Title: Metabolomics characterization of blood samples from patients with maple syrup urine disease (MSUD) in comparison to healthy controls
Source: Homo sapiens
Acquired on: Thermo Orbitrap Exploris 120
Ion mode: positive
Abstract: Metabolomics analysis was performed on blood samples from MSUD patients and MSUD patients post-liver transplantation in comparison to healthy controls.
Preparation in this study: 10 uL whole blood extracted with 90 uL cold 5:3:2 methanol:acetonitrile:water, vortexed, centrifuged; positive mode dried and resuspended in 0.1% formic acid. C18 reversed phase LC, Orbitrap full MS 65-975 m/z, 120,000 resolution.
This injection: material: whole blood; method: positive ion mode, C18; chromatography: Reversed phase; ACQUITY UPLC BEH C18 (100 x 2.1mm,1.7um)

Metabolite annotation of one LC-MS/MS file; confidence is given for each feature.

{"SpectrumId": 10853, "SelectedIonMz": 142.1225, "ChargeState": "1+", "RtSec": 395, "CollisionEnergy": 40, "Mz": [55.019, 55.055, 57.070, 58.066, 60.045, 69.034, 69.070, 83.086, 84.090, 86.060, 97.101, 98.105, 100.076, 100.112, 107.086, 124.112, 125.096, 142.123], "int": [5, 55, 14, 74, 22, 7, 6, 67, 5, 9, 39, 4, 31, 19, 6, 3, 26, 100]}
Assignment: Composition C8H16NO+; not identified further.
Peak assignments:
55.019 = C3H3O+ (loss of C5H13N)
55.055 = C4H7+ (loss of C4H9NO)
57.070 = C4H9+ (loss of C4H7NO)
58.066 = C3H8N+ (loss of C5H8O)
60.045 = C2H6NO+ (loss of C6H10)
69.034 = C4H5O+ (loss of C4H11N)
69.070 = C5H9+ (loss of C3H7NO)
83.086 = C6H11+ (loss of C2H5NO)
86.060 = C4H8NO+ (loss of C4H8)
97.101 = C7H13+ (loss of CH3NO)
100.076 = C5H10NO+ (loss of C3H6)
100.112 = C6H14N+ (loss of C2H2O)
107.086 = C8H11+ (loss of H2O + NH3)
124.112 = C8H14N+ (loss of H2O)
125.096 = C8H13O+ (loss of NH3)
142.123 = C8H16NO+ (precursor)

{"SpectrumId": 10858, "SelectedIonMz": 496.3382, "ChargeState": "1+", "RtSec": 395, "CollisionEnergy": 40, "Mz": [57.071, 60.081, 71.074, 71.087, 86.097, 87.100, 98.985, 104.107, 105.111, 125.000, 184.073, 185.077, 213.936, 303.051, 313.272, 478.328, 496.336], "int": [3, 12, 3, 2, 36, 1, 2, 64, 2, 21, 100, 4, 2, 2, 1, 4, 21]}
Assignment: Level 3: LPC 16:0 | C24H50NO7P | [M+H]+. Branching and the place of the chain on the backbone are not determined.
Peak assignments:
60.081 = C3H10N+
86.097 = C5H12N+
104.107 = C5H14NO+
125.000 = C2H6O4P+
184.073 = C5H15NO4P+
496.336 = C24H51NO7P+ (precursor)

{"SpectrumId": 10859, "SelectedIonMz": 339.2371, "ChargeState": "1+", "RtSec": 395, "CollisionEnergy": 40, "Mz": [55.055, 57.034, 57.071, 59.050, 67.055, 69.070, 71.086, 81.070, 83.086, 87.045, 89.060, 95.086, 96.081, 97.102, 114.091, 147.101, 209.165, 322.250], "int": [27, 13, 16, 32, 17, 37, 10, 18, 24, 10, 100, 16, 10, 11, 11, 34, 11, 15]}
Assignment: Likely formula C16H34O7 ([M+H]+, ion C16H35O7+). Likely class: Organooxygen compounds.
Chance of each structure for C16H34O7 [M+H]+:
CC(O)COC(C)COC(C)COC(C)COCCOCCO, p=0.09
CC(CO)OCC(C)OCC(C)OCC(C)OCCOCCO (in silico), p=0.03
other, p=0.88
Peak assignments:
55.055 = C4H7+
57.034 = C3H5O+
57.071 = C4H9+
59.050 = C3H7O+
67.055 = C5H7+
69.070 = C5H9+
71.086 = C5H11+
81.070 = C6H9+
83.086 = C6H11+
87.045 = C4H7O2+
89.060 = C4H9O2+
95.086 = C7H11+
97.102 = C7H13+
147.101 = C7H15O3+

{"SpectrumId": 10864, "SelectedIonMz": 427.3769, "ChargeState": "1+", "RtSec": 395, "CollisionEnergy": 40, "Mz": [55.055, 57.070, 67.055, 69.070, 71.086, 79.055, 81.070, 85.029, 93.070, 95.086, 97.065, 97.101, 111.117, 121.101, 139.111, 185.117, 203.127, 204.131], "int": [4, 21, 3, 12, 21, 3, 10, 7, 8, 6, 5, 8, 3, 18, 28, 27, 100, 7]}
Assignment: Likely formula C26H50O4 ([M+H]+, ion C26H51O4+). Likely class: Fatty Acyls.
Chance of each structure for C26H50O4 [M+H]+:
bis (2ethylhexyl) sebacate, CCCCC(CC)COC(=O)CCCCCCCCC(=O)OCC(CC)CCCC, p=0.11
Dioctyl sebacate, CCCCCCCCOC(=O)CCCCCCCCC(=O)OCCCCCCCC, p=0.08
other, p=0.81
Peak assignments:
57.070 = C4H9+
69.070 = C5H9+
71.086 = C5H11+
81.070 = C6H9+
85.029 = C4H5O2+
93.070 = C7H9+
95.086 = C7H11+
97.065 = C6H9O+
97.101 = C7H13+
121.101 = C9H13+
139.111 = C9H15O+
185.117 = C10H17O3+
203.127 = C10H19O4+

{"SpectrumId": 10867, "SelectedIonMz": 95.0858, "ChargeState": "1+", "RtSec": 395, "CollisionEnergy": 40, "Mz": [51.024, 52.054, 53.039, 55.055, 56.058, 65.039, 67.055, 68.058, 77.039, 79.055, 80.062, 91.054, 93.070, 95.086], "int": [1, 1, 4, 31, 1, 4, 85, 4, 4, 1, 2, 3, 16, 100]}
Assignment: Composition C7H11+; not identified further.
Chance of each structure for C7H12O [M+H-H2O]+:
2E,4Z-Heptadien-1-ol, CCC=CC=CCO, p=0.13
other, p=0.87
Peak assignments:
53.039 = C4H5+ (loss of C3H6)
55.055 = C4H7+ (loss of C3H4)
65.039 = C5H5+ (loss of C2H6)
67.055 = C5H7+ (loss of C2H4)
95.086 = C7H11+ (precursor)

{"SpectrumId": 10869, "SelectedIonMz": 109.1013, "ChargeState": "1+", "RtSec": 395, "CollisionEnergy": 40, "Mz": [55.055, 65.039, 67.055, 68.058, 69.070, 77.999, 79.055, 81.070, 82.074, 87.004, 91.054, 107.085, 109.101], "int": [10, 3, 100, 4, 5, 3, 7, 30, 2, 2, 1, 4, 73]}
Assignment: Composition C8H13+; not identified further. Possibly formed in the source.
Peak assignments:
55.055 = C4H7+ (loss of C4H6)
67.055 = C5H7+ (loss of C3H6)
69.070 = C5H9+ (loss of C3H4)
79.055 = C6H7+ (loss of C2H6)
81.070 = C6H9+ (loss of C2H4)
109.101 = C8H13+ (precursor)

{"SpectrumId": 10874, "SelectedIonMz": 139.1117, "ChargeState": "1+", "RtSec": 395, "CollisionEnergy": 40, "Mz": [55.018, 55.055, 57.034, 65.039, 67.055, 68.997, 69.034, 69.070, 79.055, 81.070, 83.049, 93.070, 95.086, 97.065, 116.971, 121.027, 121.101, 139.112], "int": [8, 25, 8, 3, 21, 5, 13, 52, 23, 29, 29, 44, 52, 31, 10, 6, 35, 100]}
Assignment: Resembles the [M+H]+ spectrum of Perillaldehyde (C=C(C)C1CC=C(C=O)CC1, m/z 151.1117); the precursor differs by -C. (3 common, 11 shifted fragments) Ion C9H15O+, neutral C9H14O. The formula is firmer than the structure. Possibly an in-source product of 10864.
Peak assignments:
55.018 = C3H3O+ (loss of C6H12)
55.055 = C4H7+ (loss of C5H8O)
57.034 = C3H5O+ (loss of C6H10)
65.039 = C5H5+ (loss of C4H10O)
67.055 = C5H7+ (loss of C4H8O)
69.034 = C4H5O+ (loss of C5H10)
69.070 = C5H9+ (loss of C4H6O)
79.055 = C6H7+ (loss of C3H8O)
81.070 = C6H9+ (loss of C3H6O)
83.049 = C5H7O+ (loss of C4H8)
93.070 = C7H9+ (loss of C2H6O)
95.086 = C7H11+ (loss of C2H4O)
97.065 = C6H9O+ (loss of C3H6)
121.101 = C9H13+ (loss of H2O)
139.112 = C9H15O+ (precursor)

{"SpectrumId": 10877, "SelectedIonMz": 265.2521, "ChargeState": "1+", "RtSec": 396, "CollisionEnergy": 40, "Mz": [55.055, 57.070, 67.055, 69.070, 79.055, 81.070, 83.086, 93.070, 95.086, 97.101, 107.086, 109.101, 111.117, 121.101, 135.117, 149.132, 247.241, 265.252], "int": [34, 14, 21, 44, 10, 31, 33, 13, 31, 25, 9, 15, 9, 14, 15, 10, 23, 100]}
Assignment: Composition C18H33O+; not identified further. Likely class: Fatty Acyls.
Peak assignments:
55.055 = C4H7+
57.070 = C4H9+
67.055 = C5H7+
69.070 = C5H9+
79.055 = C6H7+
81.070 = C6H9+
83.086 = C6H11+
93.070 = C7H9+
95.086 = C7H11+
97.101 = C7H13+
107.086 = C8H11+
109.101 = C8H13+
111.117 = C8H15+
121.101 = C9H13+
135.117 = C10H15+
149.132 = C11H17+
247.241 = C18H31+ (loss of H2O)
265.252 = C18H33O+ (precursor)

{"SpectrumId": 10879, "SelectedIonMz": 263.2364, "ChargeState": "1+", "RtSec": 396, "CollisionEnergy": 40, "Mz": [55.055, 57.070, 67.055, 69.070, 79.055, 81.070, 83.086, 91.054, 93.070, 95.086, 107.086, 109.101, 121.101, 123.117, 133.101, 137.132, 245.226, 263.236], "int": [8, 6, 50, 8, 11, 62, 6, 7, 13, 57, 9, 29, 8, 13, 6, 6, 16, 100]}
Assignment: Composition C18H31O+; not identified further. Likely class: Fatty Acyls.
Peak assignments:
55.055 = C4H7+
57.070 = C4H9+
67.055 = C5H7+
69.070 = C5H9+
79.055 = C6H7+
81.070 = C6H9+
83.086 = C6H11+
91.054 = C7H7+
93.070 = C7H9+
95.086 = C7H11+
107.086 = C8H11+
109.101 = C8H13+
121.101 = C9H13+
123.117 = C9H15+
133.101 = C10H13+
137.132 = C10H17+
245.226 = C18H29+ (loss of H2O)
263.236 = C18H31O+ (precursor)

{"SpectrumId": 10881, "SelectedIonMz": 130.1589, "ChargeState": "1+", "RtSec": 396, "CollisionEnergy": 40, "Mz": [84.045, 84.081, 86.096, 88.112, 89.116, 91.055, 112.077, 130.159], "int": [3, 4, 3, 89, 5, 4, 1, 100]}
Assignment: Composition C8H20N+; not identified further. Likely class: Organonitrogen compounds.
Peak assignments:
88.112 = C5H14N+ (loss of C3H6)
130.159 = C8H20N+ (precursor)

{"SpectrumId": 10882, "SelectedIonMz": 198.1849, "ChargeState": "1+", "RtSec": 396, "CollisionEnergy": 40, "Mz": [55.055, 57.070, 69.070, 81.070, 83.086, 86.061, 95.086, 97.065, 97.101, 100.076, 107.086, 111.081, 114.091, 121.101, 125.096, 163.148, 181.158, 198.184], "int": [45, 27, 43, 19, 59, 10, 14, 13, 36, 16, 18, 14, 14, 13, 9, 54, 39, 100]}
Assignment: Composition C12H24NO+; not identified further. Likely class: Fatty Acyls.
Chance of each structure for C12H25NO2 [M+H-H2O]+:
3-hydroxydodecanamide, CCCCCCCCCC(O)CC(N)=O, p=0.07
CCCCCCC(O)CCCCC(N)=O (in silico), p=0.03
other, p=0.90
Peak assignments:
55.055 = C4H7+
57.070 = C4H9+
69.070 = C5H9+
81.070 = C6H9+
83.086 = C6H11+
86.061 = C4H8NO+
95.086 = C7H11+
97.065 = C6H9O+
97.101 = C7H13+
100.076 = C5H10NO+ (loss of C7H14)
107.086 = C8H11+ (loss of C4H13NO)
111.081 = C7H11O+ (loss of C5H13N)
114.091 = C6H12NO+ (loss of C6H12)
121.101 = C9H13+ (loss of C3H11NO)
125.096 = C8H13O+ (loss of C4H11N)
163.148 = C12H19+ (loss of H2O + NH3)
181.158 = C12H21O+ (loss of NH3)
198.184 = C12H24NO+ (precursor)

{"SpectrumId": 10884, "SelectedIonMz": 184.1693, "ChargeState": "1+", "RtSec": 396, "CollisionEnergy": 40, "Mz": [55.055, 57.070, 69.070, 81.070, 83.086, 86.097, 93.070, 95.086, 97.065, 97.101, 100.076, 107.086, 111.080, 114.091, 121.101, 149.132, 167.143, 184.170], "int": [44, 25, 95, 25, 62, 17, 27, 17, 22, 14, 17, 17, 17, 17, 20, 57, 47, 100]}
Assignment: Composition C11H22NO+; not identified further.
Chance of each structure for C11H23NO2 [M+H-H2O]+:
3-hydroxyundecanamide, CCCCCCCCC(O)CC(N)=O, p=0.23
other, p=0.77
Peak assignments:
55.055 = C4H7+
57.070 = C4H9+
69.070 = C5H9+
81.070 = C6H9+
83.086 = C6H11+
86.097 = C5H12N+ (loss of C6H10O)
93.070 = C7H9+ (loss of C4H13NO)
95.086 = C7H11+ (loss of C4H11NO)
97.065 = C6H9O+ (loss of C5H13N)
97.101 = C7H13+ (loss of C4H9NO)
100.076 = C5H10NO+ (loss of C6H12)
107.086 = C8H11+ (loss of C3H11NO)
111.080 = C7H11O+ (loss of C4H11N)
114.091 = C6H12NO+ (loss of C5H10)
121.101 = C9H13+ (loss of C2H9NO)
149.132 = C11H17+ (loss of H2O + NH3)
167.143 = C11H19O+ (loss of NH3)
184.170 = C11H22NO+ (precursor)

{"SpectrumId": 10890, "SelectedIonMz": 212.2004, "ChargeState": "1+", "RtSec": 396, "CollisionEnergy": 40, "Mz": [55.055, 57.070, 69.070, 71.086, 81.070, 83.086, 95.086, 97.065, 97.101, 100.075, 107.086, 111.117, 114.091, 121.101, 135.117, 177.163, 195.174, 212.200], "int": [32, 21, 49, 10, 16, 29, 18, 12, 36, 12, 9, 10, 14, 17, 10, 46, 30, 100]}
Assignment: Composition C13H26NO+; not identified further.
Peak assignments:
55.055 = C4H7+
57.070 = C4H9+
69.070 = C5H9+
71.086 = C5H11+
81.070 = C6H9+
83.086 = C6H11+
95.086 = C7H11+
97.065 = C6H9O+
97.101 = C7H13+
100.075 = C5H10NO+
107.086 = C8H11+
111.117 = C8H15+
114.091 = C6H12NO+ (loss of C7H14)
135.117 = C10H15+ (loss of C3H11NO)
177.163 = C13H21+ (loss of H2O + NH3)
195.174 = C13H23O+ (loss of NH3)
212.200 = C13H26NO+ (precursor)

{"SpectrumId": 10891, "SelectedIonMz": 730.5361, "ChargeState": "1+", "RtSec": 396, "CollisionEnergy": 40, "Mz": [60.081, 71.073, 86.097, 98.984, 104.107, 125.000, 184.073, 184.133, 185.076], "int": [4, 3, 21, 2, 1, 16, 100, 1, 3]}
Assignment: phosphatidylcholine; PC 32:2; C40H76NO8P; [M+H]+. Sum composition; the individual chains are not resolved.
Peak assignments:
60.081 = C3H10N+
86.097 = C5H12N+
125.000 = C2H6O4P+
184.073 = C5H15NO4P+

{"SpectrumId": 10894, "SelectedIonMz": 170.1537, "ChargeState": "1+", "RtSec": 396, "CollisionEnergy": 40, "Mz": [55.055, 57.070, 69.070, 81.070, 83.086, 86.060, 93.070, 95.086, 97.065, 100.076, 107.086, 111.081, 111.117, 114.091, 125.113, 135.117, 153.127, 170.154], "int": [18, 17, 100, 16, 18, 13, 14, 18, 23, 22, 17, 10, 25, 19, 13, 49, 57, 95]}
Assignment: Composition C10H20NO+; not identified further.
Peak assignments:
55.055 = C4H7+
57.070 = C4H9+
69.070 = C5H9+
81.070 = C6H9+ (loss of C4H11NO)
83.086 = C6H11+ (loss of C4H9NO)
86.060 = C4H8NO+ (loss of C6H12)
93.070 = C7H9+ (loss of C3H11NO)
95.086 = C7H11+ (loss of C3H9NO)
97.065 = C6H9O+ (loss of C4H11N)
100.076 = C5H10NO+ (loss of C5H10)
107.086 = C8H11+ (loss of C2H9NO)
111.081 = C7H11O+ (loss of C3H9N)
111.117 = C8H15+ (loss of C2H5NO)
114.091 = C6H12NO+ (loss of C4H8)
135.117 = C10H15+ (loss of H2O + NH3)
153.127 = C10H17O+ (loss of NH3)
170.154 = C10H20NO+ (precursor)

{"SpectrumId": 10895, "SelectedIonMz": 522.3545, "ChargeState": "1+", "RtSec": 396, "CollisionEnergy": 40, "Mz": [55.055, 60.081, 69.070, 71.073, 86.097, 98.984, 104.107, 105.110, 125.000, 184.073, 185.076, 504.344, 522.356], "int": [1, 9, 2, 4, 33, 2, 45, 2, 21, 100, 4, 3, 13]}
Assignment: Level 3: LPC 18:1 | C26H52NO7P | [M+H]+. Double-bond position and branching are not determined.
Peak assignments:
60.081 = C3H10N+
86.097 = C5H12N+
104.107 = C5H14NO+
125.000 = C2H6O4P+
184.073 = C5H15NO4P+
522.356 = C26H53NO7P+ (precursor)

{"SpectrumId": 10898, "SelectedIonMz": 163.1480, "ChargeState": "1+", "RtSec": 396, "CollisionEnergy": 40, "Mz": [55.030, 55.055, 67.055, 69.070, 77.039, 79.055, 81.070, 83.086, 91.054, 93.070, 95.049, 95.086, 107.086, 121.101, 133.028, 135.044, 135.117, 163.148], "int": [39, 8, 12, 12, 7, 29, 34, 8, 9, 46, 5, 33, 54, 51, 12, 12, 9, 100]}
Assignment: Composition C12H19+; not identified further.
Peak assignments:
55.055 = C4H7+
67.055 = C5H7+ (loss of C7H12)
69.070 = C5H9+ (loss of C7H10)
77.039 = C6H5+ (loss of C6H14)
79.055 = C6H7+ (loss of C6H12)
81.070 = C6H9+ (loss of C6H10)
83.086 = C6H11+ (loss of C6H8)
91.054 = C7H7+ (loss of C5H12)
93.070 = C7H9+ (loss of C5H10)
95.086 = C7H11+ (loss of C5H8)
107.086 = C8H11+ (loss of C4H8)
121.101 = C9H13+ (loss of C3H6)
135.117 = C10H15+ (loss of C2H4)
163.148 = C12H19+ (precursor)

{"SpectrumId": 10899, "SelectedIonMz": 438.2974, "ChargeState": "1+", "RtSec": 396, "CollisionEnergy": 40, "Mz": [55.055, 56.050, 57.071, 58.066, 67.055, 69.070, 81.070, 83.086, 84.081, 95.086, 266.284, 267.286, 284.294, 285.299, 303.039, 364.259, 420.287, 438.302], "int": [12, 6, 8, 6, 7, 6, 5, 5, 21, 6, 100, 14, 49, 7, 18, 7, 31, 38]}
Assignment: C21H44NO6P, [M+H]+: LPE O-16:1 or an isomer (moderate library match). Belongs to ether lysophosphatidylethanolamine.
Peak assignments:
81.070 = C6H9+
83.086 = C6H11+
84.081 = C5H10N+
95.086 = C7H11+
266.284 = C18H36N+
284.294 = C18H38NO+
420.287 = C21H43NO5P+ (loss of H2O)
438.302 = C21H45NO6P+ (precursor)

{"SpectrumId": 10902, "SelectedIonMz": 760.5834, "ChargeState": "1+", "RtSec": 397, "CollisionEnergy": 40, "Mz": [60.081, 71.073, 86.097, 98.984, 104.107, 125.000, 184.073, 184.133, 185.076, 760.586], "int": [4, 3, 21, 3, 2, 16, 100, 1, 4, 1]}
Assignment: PC 34:1, C42H82NO8P, [M+H]+; phosphatidylcholine by its class-specific fragments. Sum composition; the individual chains are not resolved.
Peak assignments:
60.081 = C3H10N+
86.097 = C5H12N+
125.000 = C2H6O4P+
184.073 = C5H15NO4P+
760.586 = C42H83NO8P+ (precursor)

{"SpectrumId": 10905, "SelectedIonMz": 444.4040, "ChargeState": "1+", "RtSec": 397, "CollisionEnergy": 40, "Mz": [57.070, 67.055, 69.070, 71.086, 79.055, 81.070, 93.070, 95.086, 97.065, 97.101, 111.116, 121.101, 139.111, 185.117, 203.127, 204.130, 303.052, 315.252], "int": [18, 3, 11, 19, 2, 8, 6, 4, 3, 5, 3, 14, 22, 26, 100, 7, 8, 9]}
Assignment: Likely formula C26H50O4 ([M+NH4]+, ion C26H54NO4+). Likely class: Fatty Acyls.
Chance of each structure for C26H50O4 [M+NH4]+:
bis (2ethylhexyl) sebacate, CCCCC(CC)COC(=O)CCCCCCCCC(=O)OCC(CC)CCCC, p=0.22
Dioctyl sebacate, CCCCCCCCOC(=O)CCCCCCCCC(=O)OCCCCCCCC, p=0.08
other, p=0.70
Peak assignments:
57.070 = C4H9+
69.070 = C5H9+
71.086 = C5H11+
81.070 = C6H9+
93.070 = C7H9+
95.086 = C7H11+
97.101 = C7H13+
121.101 = C9H13+
139.111 = C9H15O+
185.117 = C10H17O3+
203.127 = C10H19O4+

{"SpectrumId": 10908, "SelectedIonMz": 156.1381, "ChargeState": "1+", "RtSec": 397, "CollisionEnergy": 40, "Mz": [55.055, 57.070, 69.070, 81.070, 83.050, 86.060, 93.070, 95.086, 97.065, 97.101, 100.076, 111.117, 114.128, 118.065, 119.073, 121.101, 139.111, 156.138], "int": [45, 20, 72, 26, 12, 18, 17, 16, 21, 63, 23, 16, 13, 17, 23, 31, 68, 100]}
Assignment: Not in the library, but it fragments like Allyl hexanoate (C=CCOC(=O)CCCCC) offset by -0.9840 = +HN -O. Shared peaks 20, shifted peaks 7. So [M+H]+ of C9H17NO. Probably O replaced by NH (such as acid to amide); the site is not known. The link is tentative.
Peak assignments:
55.055 = C4H7+
57.070 = C4H9+ (loss of C5H9NO)
69.070 = C5H9+ (loss of C4H9NO)
81.070 = C6H9+ (loss of C3H9NO)
83.050 = C5H7O+ (loss of C4H11N)
86.060 = C4H8NO+ (loss of C5H10)
93.070 = C7H9+ (loss of C2H9NO)
95.086 = C7H11+ (loss of C2H7NO)
97.065 = C6H9O+ (loss of C3H9N)
97.101 = C7H13+ (loss of C2H5NO)
100.076 = C5H10NO+ (loss of C4H8)
111.117 = C8H15+ (loss of CH3NO)
114.128 = C7H16N+ (loss of C2H2O)
121.101 = C9H13+ (loss of H2O + NH3)
139.111 = C9H15O+ (loss of NH3)
156.138 = C9H18NO+ (precursor)

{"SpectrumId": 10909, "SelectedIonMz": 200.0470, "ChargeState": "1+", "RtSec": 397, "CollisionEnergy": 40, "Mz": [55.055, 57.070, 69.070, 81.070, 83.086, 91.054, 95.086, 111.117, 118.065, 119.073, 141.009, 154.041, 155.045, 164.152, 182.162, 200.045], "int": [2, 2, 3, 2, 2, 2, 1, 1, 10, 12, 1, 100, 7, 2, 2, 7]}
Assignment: Fenclonine, C9H10ClNO2, [M+H]+, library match (level 2). SMILES NC(Cc1ccc(Cl)cc1)C(=O)O. Compound class: Organic acids and derivatives / Carboxylic acids and derivatives.
Peak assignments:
118.065 = C8H8N+ (loss of CH3ClO2)
119.073 = C8H9N+•
154.041 = C8H9ClN+ (loss of CH2O2)
200.045 = C9H11ClNO2+ (precursor)

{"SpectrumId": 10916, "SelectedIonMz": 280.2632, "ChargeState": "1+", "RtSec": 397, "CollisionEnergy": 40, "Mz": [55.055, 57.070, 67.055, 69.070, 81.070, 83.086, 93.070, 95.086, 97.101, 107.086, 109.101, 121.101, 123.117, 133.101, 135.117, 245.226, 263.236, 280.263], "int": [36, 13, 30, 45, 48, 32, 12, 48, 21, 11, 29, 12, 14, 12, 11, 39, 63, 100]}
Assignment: Composition C18H34NO+; not identified further. Likely class: Fatty Acyls. Possibly formed in the source.
Peak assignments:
55.055 = C4H7+
57.070 = C4H9+
67.055 = C5H7+
69.070 = C5H9+
81.070 = C6H9+
83.086 = C6H11+
93.070 = C7H9+
95.086 = C7H11+
97.101 = C7H13+
107.086 = C8H11+
109.101 = C8H13+
121.101 = C9H13+
123.117 = C9H15+
133.101 = C10H13+
135.117 = C10H15+
245.226 = C18H29+ (loss of H2O + NH3)
263.236 = C18H31O+ (loss of NH3)
280.263 = C18H34NO+ (precursor)

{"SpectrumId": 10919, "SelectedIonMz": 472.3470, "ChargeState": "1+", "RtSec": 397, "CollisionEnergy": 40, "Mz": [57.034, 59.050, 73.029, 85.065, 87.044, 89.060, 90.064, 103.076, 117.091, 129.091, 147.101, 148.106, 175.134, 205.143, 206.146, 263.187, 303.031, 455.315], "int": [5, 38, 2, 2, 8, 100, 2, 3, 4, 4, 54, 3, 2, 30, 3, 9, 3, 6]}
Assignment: Likely formula C22H46O9 ([M+NH4]+, ion C22H50NO9+). Likely class: Organooxygen compounds.
Peak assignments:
57.034 = C3H5O+
59.050 = C3H7O+
87.044 = C4H7O2+
89.060 = C4H9O2+
147.101 = C7H15O3+
205.143 = C10H21O4+

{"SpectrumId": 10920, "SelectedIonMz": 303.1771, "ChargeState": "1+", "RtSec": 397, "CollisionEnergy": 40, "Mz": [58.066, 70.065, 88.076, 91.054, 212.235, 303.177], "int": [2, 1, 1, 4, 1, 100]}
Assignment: The ion is best explained as C11H23N6O4+.
Peak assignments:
58.066 = C3H8N+
70.065 = C4H8N+
88.076 = C4H10NO+
91.054 = C7H7+
303.177 = C11H23N6O4+ (precursor)

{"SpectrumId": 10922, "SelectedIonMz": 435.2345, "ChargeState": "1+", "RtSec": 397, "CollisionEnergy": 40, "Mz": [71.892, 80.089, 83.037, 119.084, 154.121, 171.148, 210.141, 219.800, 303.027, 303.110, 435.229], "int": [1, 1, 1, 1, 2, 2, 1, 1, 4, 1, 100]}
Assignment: Unknown.

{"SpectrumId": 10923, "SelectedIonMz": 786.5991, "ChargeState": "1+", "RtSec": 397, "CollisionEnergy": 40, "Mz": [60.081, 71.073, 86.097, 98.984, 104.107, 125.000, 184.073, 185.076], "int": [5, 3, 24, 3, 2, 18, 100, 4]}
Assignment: phosphatidylcholine; PC 36:2; C44H84NO8P; [M+H]+. Sum composition; the individual chains are not resolved.
Peak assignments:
60.081 = C3H10N+
86.097 = C5H12N+
125.000 = C2H6O4P+
184.073 = C5H15NO4P+

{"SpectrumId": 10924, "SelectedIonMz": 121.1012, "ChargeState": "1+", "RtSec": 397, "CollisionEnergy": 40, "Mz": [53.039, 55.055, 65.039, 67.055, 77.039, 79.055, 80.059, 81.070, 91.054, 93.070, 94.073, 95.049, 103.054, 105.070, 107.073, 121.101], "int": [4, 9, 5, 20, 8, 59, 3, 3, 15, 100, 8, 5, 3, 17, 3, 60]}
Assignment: Composition C9H13+; not identified further.
Chance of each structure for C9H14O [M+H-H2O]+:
cyclonona-2,6-dien-1-ol, OC1C=CCCC=CCC1, p=0.06
nona-3,5,7-trien-2-ol, CC=CC=CC=CC(C)O, p=0.03
other, p=0.91
Peak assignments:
55.055 = C4H7+ (loss of C5H6)
65.039 = C5H5+ (loss of C4H8)
67.055 = C5H7+ (loss of C4H6)
77.039 = C6H5+ (loss of C3H8)
79.055 = C6H7+ (loss of C3H6)
91.054 = C7H7+ (loss of C2H6)
93.070 = C7H9+ (loss of C2H4)
105.070 = C8H9+ (loss of CH4)
121.101 = C9H13+ (precursor)

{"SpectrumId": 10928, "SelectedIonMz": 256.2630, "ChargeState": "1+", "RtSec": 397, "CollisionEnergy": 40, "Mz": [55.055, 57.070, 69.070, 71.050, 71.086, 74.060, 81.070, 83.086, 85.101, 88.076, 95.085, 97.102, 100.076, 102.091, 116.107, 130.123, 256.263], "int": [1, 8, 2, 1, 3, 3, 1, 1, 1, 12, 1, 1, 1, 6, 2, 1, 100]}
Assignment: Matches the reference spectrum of Palmitamide. Formula C16H33NO, ion [M+H]+, structure C(CCCCCCCCCC)CCCCC(N)=O. In shorthand, FA 16:0 amide. Chain isomers are possible. Compound class: Lipids and lipid-like molecules > Fatty Acyls.
Peak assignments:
55.055 = C4H7+
57.070 = C4H9+
69.070 = C5H9+
71.050 = C4H7O+
71.086 = C5H11+
74.060 = C3H8NO+
81.070 = C6H9+
83.086 = C6H11+
85.101 = C6H13+
88.076 = C4H10NO+
95.085 = C7H11+
97.102 = C7H13+
100.076 = C5H10NO+
102.091 = C5H12NO+
116.107 = C6H14NO+
130.123 = C7H16NO+
256.263 = C16H34NO+ (precursor)
